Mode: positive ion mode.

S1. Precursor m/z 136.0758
{"peaks": [[53.9395, 3], [55.9349, 4], [59.0004, 3], [61.9613, 3], [91.0542, 56, "C7H7+"], [93.0700, 6, "C7H9+"], [108.0809, 30, "C7H10N+"], [119.0489, 28, "C8H7O+"], [126.0550, 5], [136.0756, 100, "C8H10NO+ (precursor)"]]}
Result: Composition C8H10NO+; not identified further. Confidence 1.00. RT = 2.8 min

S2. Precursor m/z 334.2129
{"peaks": [[86.0601, 7, "C4H8NO+"], [98.0600, 16, "C5H8NO+"], [124.0756, 72, "C7H10NO+"], [136.1119, 3], [164.1070, 100, "C10H14NO+"], [199.0230, 2], [209.1283, 31, "C11H17N2O2+"], [249.1591, 26, "C14H21N2O2+"]]}
Result: Ion C18H28N3O3+, likely [M+H]+ of C18H27N3O3; structure open. Confidence 0.92. RT = 2.8 min.
Structure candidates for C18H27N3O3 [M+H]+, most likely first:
O=C1CCCN1C=CCC(CCN1CCCC1=O)N1CCCC1=O (in silico) (7%)
O=C1CCCN1C1CC(N2CCCC2=O)CC(N2CCCC2=O)C1 (in silico) (3%)
something else (90%)

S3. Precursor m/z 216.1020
{"peaks": [[118.0652, 10, "C8H8N+"], [130.0650, 34, "C9H8N+"], [142.0649, 6, "C10H8N+"], [143.0728, 53, "C10H9N+•"], [144.0442, 4, "C9H6NO+"], [144.0806, 43, "C10H10N+"], [146.0598, 26, "C9H8NO+"], [157.0254, 8], [157.0886, 2], [170.0597, 15, "C11H8NO+"], [172.1116, 12, "C12H14N+"], [174.0911, 100, "C11H12NO+"], [188.0700, 4, "C11H10NO2+"], [216.1017, 40, "C13H14NO2+ (precursor)"]]}
Result: Composition C13H14NO2+; not identified further. Confidence 1.00. RT = 2.9 min

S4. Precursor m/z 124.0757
{"peaks": [[50.0158, 5], [55.9348, 14], [64.9277, 7], [68.0498, 8, "C4H6N+"], [69.0338, 40, "C4H5O+"], [79.0544, 13, "C6H7+"], [81.0700, 11, "C6H9+"], [83.9387, 5], [94.0654, 9, "C6H8N+"], [96.0807, 71, "C6H10N+"], [97.0076, 7], [111.9758, 6], [122.0196, 8], [124.0756, 100, "C7H10NO+ (precursor)"]]}
Result: Composition C7H10NO+; not identified further. Confidence 1.00. RT = 3.0 min

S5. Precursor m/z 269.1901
{"peaks": [[72.0146, 3], [81.0696, 3, "C6H9+"], [83.0448, 3], [93.0700, 5, "C7H9+"], [119.0852, 5, "C9H11+"], [131.0854, 3, "C10H11+"], [143.0854, 4, "C11H11+"], [155.0858, 6, "C12H11+"], [159.1163, 5, "C12H15+"], [171.1170, 10, "C13H15+"], [181.1005, 3, "C14H13+"], [195.1153, 4], [197.1322, 4, "C15H17+"], [209.1323, 6, "C16H17+"], [211.1476, 13, "C16H19+"], [213.1640, 11, "C16H21+"], [223.1485, 9, "C17H19+"], [225.1642, 3, "C17H21+"], [241.1958, 8, "C18H25+"], [251.1783, 11], [269.1898, 100, "C19H25O+ (precursor)"]]}
Result: Composition C19H25O+; not identified further. Confidence 1.00. RT = 3.1 min

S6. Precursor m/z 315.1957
{"peaks": [[81.0700, 9, "C6H9+"], [95.0853, 12, "C7H11+"], [105.0697, 13, "C8H9+"], [107.0854, 11, "C8H11+"], [145.1005, 8, "C11H13+"], [155.0852, 20, "C12H11+"], [159.1165, 8, "C12H15+"], [171.1164, 16, "C13H15+"], [173.1332, 8, "C13H17+"], [195.1165, 9, "C15H15+"], [197.1321, 10, "C15H17+"], [209.1315, 15, "C16H17+"], [211.1483, 31, "C16H19+"], [223.1482, 13, "C17H19+"], [241.1957, 21, "C18H25+"], [251.1786, 50, "C19H23+"], [269.1543, 11, "C18H21O2+"], [269.1898, 100, "C19H25O+"], [285.1839, 16, "C19H25O2+"], [287.2007, 9, "C19H27O2+"], [297.1848, 19, "C20H25O2+"], [315.1960, 83, "C20H27O3+ (precursor)"]]}
Result: Composition C20H27O3+; not identified further. Class: Prenol lipids. Confidence 1.00. RT = 3.1 min

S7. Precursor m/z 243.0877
{"peaks": [[145.0758, 1], [172.0867, 19, "C10H10N3+"], [174.1026, 1], [190.0965, 1], [198.0660, 3, "C11H8N3O+"], [200.0817, 4, "C11H10N3O+"], [216.0767, 17, "C11H10N3O2+"], [218.0921, 1], [243.0875, 100, "C12H11N4O2+ (precursor)"]]}
Result: Neutral formula C12H10N4O2 ([M+H]+); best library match lumichrome, SMILES Cc1cc2nc3[nH]c(=O)[nH]c(=O)c3nc2cc1C. RT = 3.3 min

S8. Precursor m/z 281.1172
{"peaks": [[63.9795, 6], [86.0547, 5], [86.0600, 11], [95.0854, 6, "C7H11+"], [107.0491, 68, "C7H7O+"], [133.0647, 19, "C9H9O+"], [145.0648, 15, "C10H9O+"], [161.0597, 12, "C10H9O2+"], [174.0021, 5], [187.0751, 23, "C12H11O2+"], [239.1075, 10, "C16H15O2+"], [258.0268, 7], [263.1063, 35, "C18H15O2+"], [281.1166, 100, "C18H17O3+ (precursor)"]]}
Result: Composition C18H17O3+; not identified further. Confidence 1.00. RT = 3.3 min

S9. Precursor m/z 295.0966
{"peaks": [[84.0808, 7], [95.0854, 4], [178.0802, 4], [221.0955, 14, "C16H13O+"], [221.9897, 4], [225.0907, 5, "C15H13O2+"], [241.2239, 4], [249.0906, 24, "C17H13O2+"], [267.1014, 49, "C17H15O3+"], [277.0867, 7, "C18H13O3+"], [295.0958, 100, "C18H15O4+ (precursor)"]]}
Result: Level 4: C18H15O4+. RT = 3.5 min

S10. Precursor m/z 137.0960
{"peaks": [[54.9789, 5], [55.9348, 29], [56.9651, 6], [67.0545, 33, "C5H7+"], [69.0337, 11, "C4H5O+"], [79.0544, 10, "C6H7+"], [81.0700, 13, "C6H9+"], [88.9683, 7], [91.0542, 46, "C7H7+"], [93.0698, 32, "C7H9+"], [95.0491, 12, "C6H7O+"], [95.0854, 27, "C7H11+"], [96.0435, 8], [109.0644, 11, "C7H9O+"], [109.1011, 19, "C8H13+"], [114.9715, 7], [119.0852, 49, "C9H11+"], [122.0363, 10], [128.9507, 48], [137.0961, 100, "C9H13O+ (precursor)"]]}
Result: Composition C9H13O+; not identified further. Confidence 1.00. RT = 3.5 min

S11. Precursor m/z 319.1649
{"peaks": [[106.0649, 2], [124.0755, 5, "C7H10NO+"], [126.0909, 2], [132.0807, 2], [134.0601, 2], [135.0674, 2], [136.0755, 2], [148.0755, 91, "C9H10NO+"], [149.0834, 3], [166.0861, 100, "C9H12NO2+"], [176.0704, 4, "C10H10NO2+"], [194.0809, 53, "C10H12NO3+"], [231.1490, 4, "C14H19N2O+"], [259.1443, 3], [273.1593, 22, "C16H21N2O2+"], [291.1700, 4], [301.1541, 13, "C17H21N2O3+"], [319.1661, 3, "C17H23N2O4+ (precursor)"]]}
Result: Ion C17H23N2O4+, likely [M+H]+ of C17H22N2O4; structure open. Confidence 0.95. RT = 3.5 min

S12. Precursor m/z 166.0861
{"peaks": [[84.9598, 22], [102.9704, 6], [106.0650, 29, "C7H8N+"], [107.0729, 4, "C7H9N+•"], [115.9641, 2], [120.0808, 8, "C8H10N+"], [120.9815, 2], [124.0870, 4], [129.1365, 2], [142.9667, 4], [148.0389, 2], [148.0757, 5, "C9H10NO+"], [166.0862, 100, "C9H12NO2+ (precursor)"]]}
Result: Ion C9H12NO2+, likely [M+H]+ of C9H11NO2; structure open. Confidence 0.91. RT = 3.5 min.
Structure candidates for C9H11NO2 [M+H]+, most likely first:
3-(4-Aminophenyl)propionic acid, Nc1ccc(CCC(=O)O)cc1 (42%)
3-(3-aminophenyl)propanoic acid, Nc1cccc(CCC(=O)O)c1 (3%)
something else (55%)

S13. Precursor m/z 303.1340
{"peaks": [[212.1074, 4, "C14H14NO+"], [214.1234, 4], [215.0807, 5, "C12H11N2O2+"], [228.0889, 4], [229.0978, 5, "C13H13N2O2+"], [229.1334, 16, "C14H17N2O+"], [240.1030, 3], [243.1130, 23, "C14H15N2O2+"], [257.1284, 100, "C15H17N2O2+"], [259.1443, 3], [285.1233, 92, "C16H17N2O3+"], [303.1343, 16, "C16H19N2O4+ (precursor)"]]}
Result: Ion C16H19N2O4+, likely [M+H]+ of C16H18N2O4; structure open. Confidence 0.97. RT = 3.6 min.
Structure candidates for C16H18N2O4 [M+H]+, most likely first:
C=CC1=C(C)C(=CC2=C(C)C(CCC(=O)O)C(=O)N2)NC1=O (38%)
C=CC1=C(C)C(=O)NC1=CC1=C(C)C(CCC(=O)O)C(=O)N1 (35%)
something else (27%)

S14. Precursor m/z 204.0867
{"peaks": [[61.0288, 8, "C2H5O2+"], [84.0445, 74, "C4H6NO+"], [126.0549, 100, "C6H8NO2+"], [138.0549, 20, "C7H8NO2+"], [144.0654, 6, "C6H10NO3+"], [168.0654, 3, "C8H10NO3+"], [204.0863, 7, "C8H14NO5+ (precursor)"]]}
Result: Neutral formula C8H15NO6 ([M+H-H2O]+); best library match N-acetylglucosamine, SMILES CC(O)=NC1C(O)OC(CO)C(O)C1O. Class: Organooxygen compounds. RT = 3.6 min

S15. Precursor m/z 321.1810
{"peaks": [[55.0548, 9, "C4H7+"], [61.9897, 2], [83.0857, 23, "C6H11+"], [108.0807, 48, "C7H10N+"], [126.0914, 41, "C7H12NO+"], [134.0962, 4], [136.0757, 16, "C8H10NO+"], [150.0912, 81, "C9H12NO+"], [168.1018, 100, "C9H14NO2+"], [178.0861, 61, "C10H12NO2+"], [196.0966, 28, "C10H14NO3+"], [211.9038, 3], [233.1653, 2], [245.1397, 2], [246.7223, 3], [261.1602, 6, "C15H21N2O2+"], [275.1760, 42, "C16H23N2O2+"], [285.1574, 4], [293.1853, 12, "C16H25N2O3+"], [303.1700, 32, "C17H23N2O3+"], [321.1786, 9, "C17H25N2O4+ (precursor)"]]}
Result: Ion C17H25N2O4+, likely [M+H]+ of C17H24N2O4; structure open. Confidence 0.92. RT = 3.7 min

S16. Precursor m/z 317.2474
{"peaks": [[81.0699, 14, "C6H9+"], [95.0856, 43, "C7H11+"], [105.0698, 12, "C8H9+"], [107.0855, 16, "C8H11+"], [109.1011, 20, "C8H13+"], [119.0855, 15, "C9H11+"], [121.1011, 23, "C9H13+"], [123.1167, 15, "C9H15+"], [133.1011, 21, "C10H13+"], [135.1169, 16, "C10H15+"], [147.1165, 16, "C11H15+"], [149.1330, 13, "C11H17+"], [161.1319, 14, "C12H17+"], [173.1319, 10, "C13H17+"], [175.1477, 21, "C13H19+"], [187.1478, 11, "C14H19+"], [189.1637, 72, "C14H21+"], [255.2095, 11], [257.1289, 15], [281.2267, 35, "C21H29+"], [299.2366, 38, "C21H31O+"], [317.2471, 100, "C21H33O2+ (precursor)"]]}
Result: Composition C21H33O2+; not identified further. Class: Steroids and steroid derivatives. Confidence 1.00. RT = 3.8 min.
Structure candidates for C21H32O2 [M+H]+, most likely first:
CC(=O)C1=CCC2C3CCC4CC(O)CCC4(C)C3CCC12C (23%)
CC(=O)C1CC(=O)C2C3CCC4CCCCC4(C)C3CCC12C (3%)
something else (74%)

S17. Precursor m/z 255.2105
{"peaks": [[62.0565, 3], [81.0701, 4, "C6H9+"], [95.0855, 5, "C7H11+"], [105.0701, 4, "C8H9+"], [107.0857, 5, "C8H11+"], [121.1012, 7, "C9H13+"], [133.1013, 8, "C10H13+"], [145.1012, 9, "C11H13+"], [147.1167, 10, "C11H15+"], [159.1168, 14, "C12H15+"], [161.1321, 6, "C12H17+"], [173.1321, 9, "C13H17+"], [199.1481, 11, "C15H19+"], [203.9559, 3], [227.7672, 3], [232.9290, 4], [250.0362, 3], [255.2104, 100, "C19H27+ (precursor)"]]}
Result: Ion C19H27+, likely [M+H-2H2O]+ of C19H30O2; structure open. Confidence 0.75. RT = 3.9 min.
Structure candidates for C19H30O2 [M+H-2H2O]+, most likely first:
CC12C=CCC1C1C(O)CC3CC(O)CCC3(C)C1CC2 (8%)
CC12CCC3C(CCC4CC(O)CCC43C)C1C=CC2O (in silico) (3%)
something else (89%)

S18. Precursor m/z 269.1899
{"peaks": [[51.9209, 5], [70.9174, 7], [89.0630, 6], [95.0852, 10, "C7H11+"], [129.0691, 7, "C10H9+"], [175.1119, 13, "C12H15O+"], [194.8614, 8], [209.1328, 8, "C16H17+"], [251.1790, 31, "C19H23+"], [269.1902, 100, "C19H25O+ (precursor)"]]}
Result: Composition C19H25O+; not identified further. Confidence 0.94. RT = 4.0 min.
Structure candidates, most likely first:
6-Dehydrotestosterone, CC12CCC(=O)C=C1C=CC1C2CCC2(C)C(O)CCC12 as [M+H-H2O]+ (16%)
C=C(O)c1cc2c(c(C)c1C=C(C)C1CC1)CC(C)C2 as [M+H]+ (3%)
androst-5-ene-3,17-dione, CC12CCC3C(CC=C4CC(=O)CCC43C)C1CCC2=O as [M+H-H2O]+ (3%)
something else (78%)

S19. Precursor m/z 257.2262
{"peaks": [[94.8664, 6], [95.0856, 16, "C7H11+"], [109.1009, 14, "C8H13+"], [121.1008, 7, "C9H13+"], [135.1164, 15, "C10H15+"], [147.1165, 19, "C11H15+"], [149.1328, 10, "C11H17+"], [161.1324, 16, "C12H17+"], [175.1479, 19, "C13H19+"], [257.2261, 100, "C19H29+ (precursor)"]]}
Result: Composition C19H29+; not identified further. Confidence 1.00. RT = 4.2 min.
Structure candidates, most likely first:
Androstane-3,17-diol, CC12CCC3C(CCC4CC(O)CCC43C)C1CCC2O as [M+H-2H2O]+ (30%)
Androstenol, CC12C=CCC1C1CCC3CC(O)CCC3(C)C1CC2 as [M+H-H2O]+ (11%)
CC12CCCC=C1CCC1C2CCC2(C)C(O)CCC12 as [M+H-H2O]+ (9%)
CC12CCCCC1=CCC1C2=CCC2(C)CCCC12 as [M+H]+ (4%)
something else (46%)

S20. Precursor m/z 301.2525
{"peaks": [[81.0700, 21, "C6H9+"], [93.0698, 12, "C7H9+"], [95.0855, 20, "C7H11+"], [107.0855, 26, "C8H11+"], [109.1009, 15, "C8H13+"], [121.1011, 15, "C9H13+"], [133.1012, 19, "C10H13+"], [135.1163, 13, "C10H15+"], [145.1013, 12, "C11H13+"], [147.1167, 26, "C11H15+"], [149.1323, 30, "C11H17+"], [159.1169, 13, "C12H15+"], [161.1329, 14, "C12H17+"], [163.1481, 18, "C12H19+"], [173.1326, 19, "C13H17+"], [175.1479, 44, "C13H19+"], [187.1482, 21, "C14H19+"], [189.1637, 21, "C14H21+"], [201.1636, 17, "C15H21+"], [227.1802, 13, "C17H23+"], [283.2417, 100, "C21H31+"], [301.2521, 84, "C21H33O+ (precursor)"]]}
Result: Composition C21H33O+; not identified further. Confidence 1.00. RT = 4.3 min

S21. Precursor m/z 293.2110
{"peaks": [[55.0548, 11, "C4H7+"], [67.0546, 30, "C5H7+"], [69.0702, 10, "C5H9+"], [79.0543, 21, "C6H7+"], [81.0700, 41, "C6H9+"], [91.0543, 16, "C7H7+"], [93.0700, 28, "C7H9+"], [95.0855, 45, "C7H11+"], [97.1010, 12, "C7H13+"], [105.0700, 12, "C8H9+"], [107.0854, 18, "C8H11+"], [109.1012, 26, "C8H13+"], [119.0853, 16, "C9H11+"], [121.1011, 33, "C9H13+"], [123.1162, 11, "C9H15+"], [133.1010, 25, "C10H13+"], [135.1165, 16, "C10H15+"], [147.1167, 15, "C11H15+"], [153.0909, 18, "C9H13O2+"], [167.1067, 13, "C10H15O2+"], [275.2006, 42, "C18H27O2+"], [293.2103, 100, "C18H29O3+ (precursor)"]]}
Result: Composition C18H29O3+; not identified further. Class: Fatty Acyls. Confidence 1.00. RT = 4.3 min

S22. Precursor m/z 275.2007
{"peaks": [[67.0544, 7, "C5H7+"], [79.0543, 14, "C6H7+"], [81.0702, 8, "C6H9+"], [91.0541, 27, "C7H7+"], [93.0699, 12, "C7H9+"], [95.0853, 13, "C7H11+"], [105.0701, 17, "C8H9+"], [107.0855, 9, "C8H11+"], [117.0695, 6, "C9H9+"], [119.0856, 22, "C9H11+"], [121.1008, 14, "C9H13+"], [133.1008, 29, "C10H13+"], [135.0804, 12, "C9H11O+"], [145.1016, 14, "C11H13+"], [147.1166, 27, "C11H15+"], [149.0956, 18, "C10H13O+"], [154.8631, 7], [159.1170, 13, "C12H15+"], [173.1316, 11, "C13H17+"], [183.1168, 8], [257.1916, 12], [275.2001, 100, "C18H27O2+ (precursor)"]]}
Result: Composition C18H27O2+; not identified further. Class: Fatty Acyls. Confidence 1.00. RT = 4.3 min

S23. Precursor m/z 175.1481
{"peaks": [[51.0686, 3], [56.8970, 4], [69.0702, 9, "C5H9+"], [70.0652, 4], [81.0701, 26, "C6H9+"], [83.0856, 5, "C6H11+"], [85.0556, 3], [91.0544, 11, "C7H7+"], [93.0698, 14, "C7H9+"], [95.0856, 23, "C7H11+"], [105.0697, 34, "C8H9+"], [107.0854, 13, "C8H11+"], [119.0855, 55, "C9H11+"], [121.1005, 5, "C9H13+"], [131.0856, 7, "C10H11+"], [133.1011, 35, "C10H13+"], [147.1167, 16, "C11H15+"], [157.1006, 5], [175.1480, 100, "C13H19+ (precursor)"]]}
Result: Composition C13H19+; not identified further. Confidence 1.00. RT = 4.3 min

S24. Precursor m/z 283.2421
{"peaks": [[81.0700, 9, "C6H9+"], [95.0856, 7, "C7H11+"], [105.0699, 5, "C8H9+"], [107.0856, 5, "C8H11+"], [109.1011, 8, "C8H13+"], [119.0853, 4, "C9H11+"], [121.1012, 8, "C9H13+"], [133.1010, 6, "C10H13+"], [135.1164, 8, "C10H15+"], [145.1013, 5, "C11H13+"], [147.1165, 8, "C11H15+"], [149.1325, 5, "C11H17+"], [159.1169, 15, "C12H15+"], [161.1325, 8, "C12H17+"], [173.1325, 10, "C13H17+"], [175.1483, 5, "C13H19+"], [187.1479, 11, "C14H19+"], [199.1485, 6, "C15H19+"], [201.1638, 10, "C15H21+"], [213.1638, 6, "C16H21+"], [227.1796, 6, "C17H23+"], [283.2419, 100, "C21H31+ (precursor)"]]}
Result: Composition C21H31+; not identified further. Confidence 0.95. RT = 4.3 min.
Structure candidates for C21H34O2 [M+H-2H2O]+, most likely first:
C=CC1CCC2C3C(O)CC4CC(O)CCC4(C)C3CCC12C (16%)
C=CC1CCC2C3CCC4CC(O)CCC4(C)C3CC(O)C12C (9%)
something else (75%)

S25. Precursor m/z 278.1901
{"peaks": [[58.0656, 3, "C3H8N+ dimethyliminium"], [84.0809, 10, "C5H10N+"], [91.0542, 38, "C7H7+ benzyl/tropylium"], [105.0698, 31, "C8H9+"], [117.0698, 26, "C9H9+"], [129.0697, 3, "C10H9+"], [141.0699, 1, "C11H9+"], [155.0855, 8, "C12H11+"], [178.0777, 2], [179.0855, 3, "C14H11+"], [191.0853, 14, "C15H11+"], [192.0929, 1], [193.1010, 1, "C15H13+"], [204.0928, 2], [205.1010, 5, "C16H13+ (piece *C=C1c2ccccc2CCc2ccccc21)"], [207.1163, 1, "C16H15+ (piece *C=C1c2ccccc2CCc2ccccc21)"], [218.1089, 7, "C17H14+•"], [233.1324, 42, "C18H17+"], [278.1901, 100, "C20H24N+ (precursor)"]]}
Result: C20H23N, seen as [M+H]+. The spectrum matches Amitriptyline, CN(C)CCC=C1c2ccccc2CCc2ccccc21 (MSI level 2). No standard was run, so an isomer is possible. RT = 4.4 min

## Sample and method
Source given for the study: environmental samples
MS platform: Q Exactive
Method: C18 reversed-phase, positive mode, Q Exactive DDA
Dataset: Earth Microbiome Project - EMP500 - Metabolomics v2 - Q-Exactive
